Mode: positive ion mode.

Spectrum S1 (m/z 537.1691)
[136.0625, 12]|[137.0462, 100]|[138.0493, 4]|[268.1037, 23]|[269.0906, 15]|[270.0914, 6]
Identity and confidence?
The ion is C20H25N8O10+. It comes off at 0.6 min.
Chance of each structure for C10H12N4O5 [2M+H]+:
- Inosine, O=c1nc[nH]c2c1ncn2C1OC(CO)C(O)C1O, p=0.30
- none of these, p=0.70
Peaks:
- 137.0462 = C5H5N4O+
- 136.0625 = C5H6N5+

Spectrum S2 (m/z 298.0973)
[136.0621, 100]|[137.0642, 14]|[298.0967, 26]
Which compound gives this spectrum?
5'-methylthioadenosine, CSCC1OC(n2cnc3c(N)ncnc32)C(O)C1O or a close isomer (C11H15N5O3S, [M+H]+). Likely class: 5'-deoxyribonucleosides. It comes off at 2.4 min.
Chance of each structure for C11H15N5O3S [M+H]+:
- 5'-methylthioadenosine, CSCC1OC(n2cnc3c(N)ncnc32)C(O)C1O, p=0.49
- none of these, p=0.51
Peaks:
- 298.0967 = C11H16N5O3S+ precursor
- 136.0621 = C5H6N5+

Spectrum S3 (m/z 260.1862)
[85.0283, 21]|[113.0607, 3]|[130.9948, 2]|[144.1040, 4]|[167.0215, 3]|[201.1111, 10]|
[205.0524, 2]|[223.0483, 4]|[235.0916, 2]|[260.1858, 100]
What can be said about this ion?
The ion is C13H26NO4+. It comes off at 3.9 min.
Peaks:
- 260.1858 = C13H26NO4+ precursor
- 201.1111 = C10H17O4+
- 113.0607 = C6H9O2+
- 85.0283 = C4H5O2+

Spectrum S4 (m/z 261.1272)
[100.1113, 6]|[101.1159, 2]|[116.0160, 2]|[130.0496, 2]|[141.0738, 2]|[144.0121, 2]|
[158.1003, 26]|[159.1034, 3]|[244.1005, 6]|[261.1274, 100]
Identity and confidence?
Likely formula C11H20N2O3S ([M+H]+, ion C11H21N2O3S+). It comes off at 4.4 min.
Peaks:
- 261.1274 = C11H21N2O3S+ precursor
- 244.1005 = C11H18NO3S+
- 158.1003 = C8H16NS+
- 144.0121 = C5H6NO2S+
- 141.0738 = C8H13S+
- 130.0496 = C5H8NO3+
- 116.0160 = C4H6NOS+
- 100.1113 = C6H14N+

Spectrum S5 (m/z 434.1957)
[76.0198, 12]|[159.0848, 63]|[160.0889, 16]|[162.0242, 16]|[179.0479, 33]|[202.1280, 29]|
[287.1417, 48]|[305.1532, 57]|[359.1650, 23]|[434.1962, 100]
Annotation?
Likely formula C18H31N3O7S ([M+H]+, ion C18H32N3O7S+). Likely class: Carboxylic acids and derivatives. It comes off at 4.5 min.
Chance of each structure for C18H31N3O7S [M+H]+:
- CCCCCC(=O)CCSCC(NC(=O)CCC(N)C(=O)O)C(=O)NCC(=O)O (in silico), p=0.19
- none of these, p=0.81
Peaks:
- 434.1962 = C18H32N3O7S+ precursor
- 359.1650 = C16H27N2O5S+
- 305.1532 = C13H25N2O4S+
- 287.1417 = C13H23N2O3S+
- 159.0848 = C8H15OS+

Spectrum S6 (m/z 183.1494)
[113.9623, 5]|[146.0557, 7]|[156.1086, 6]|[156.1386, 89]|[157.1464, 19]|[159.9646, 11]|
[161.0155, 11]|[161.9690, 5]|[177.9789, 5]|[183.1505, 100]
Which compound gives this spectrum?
Likely formula C10H18N2O ([M+H]+, ion C10H19N2O+). It comes off at 4.6 min.
Peaks:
- 183.1505 = C10H19N2O+ precursor
- 156.1386 = C9H18NO+

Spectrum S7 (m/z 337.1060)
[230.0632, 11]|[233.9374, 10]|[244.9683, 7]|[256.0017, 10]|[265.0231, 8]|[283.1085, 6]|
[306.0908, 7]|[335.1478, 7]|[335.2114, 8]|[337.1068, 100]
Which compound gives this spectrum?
No annotation. It comes off at 4.7 min.

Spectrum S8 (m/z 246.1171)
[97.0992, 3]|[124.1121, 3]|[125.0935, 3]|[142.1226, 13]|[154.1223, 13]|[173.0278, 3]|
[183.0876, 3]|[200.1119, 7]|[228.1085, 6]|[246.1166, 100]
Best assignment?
The ion is C11H20NO3S+. Likely class: Carboxylic acids and derivatives. It comes off at 5.1 min.
Peaks:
- 246.1166 = C11H20NO3S+ precursor
- 200.1119 = C10H18NOS+
- 173.0278 = C7H9O3S+
- 154.1223 = C9H16NO+
- 142.1226 = C8H16NO+
- 124.1121 = C8H14N+

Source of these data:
Organism: Mus musculus
Instrument: Bruker impact HD (Q-TOF)
Preparation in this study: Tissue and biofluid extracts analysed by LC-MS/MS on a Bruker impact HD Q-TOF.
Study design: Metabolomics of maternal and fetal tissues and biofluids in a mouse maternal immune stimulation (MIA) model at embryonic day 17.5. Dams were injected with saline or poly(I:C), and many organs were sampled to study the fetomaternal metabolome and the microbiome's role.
This injection: treatment: poly(I:C) (maternal immune stimulation); time: embryonic day 17.5; material: fetal liver
Title: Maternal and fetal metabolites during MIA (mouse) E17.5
Tags: Microbiome, pregnancy, fetomaternal
Repository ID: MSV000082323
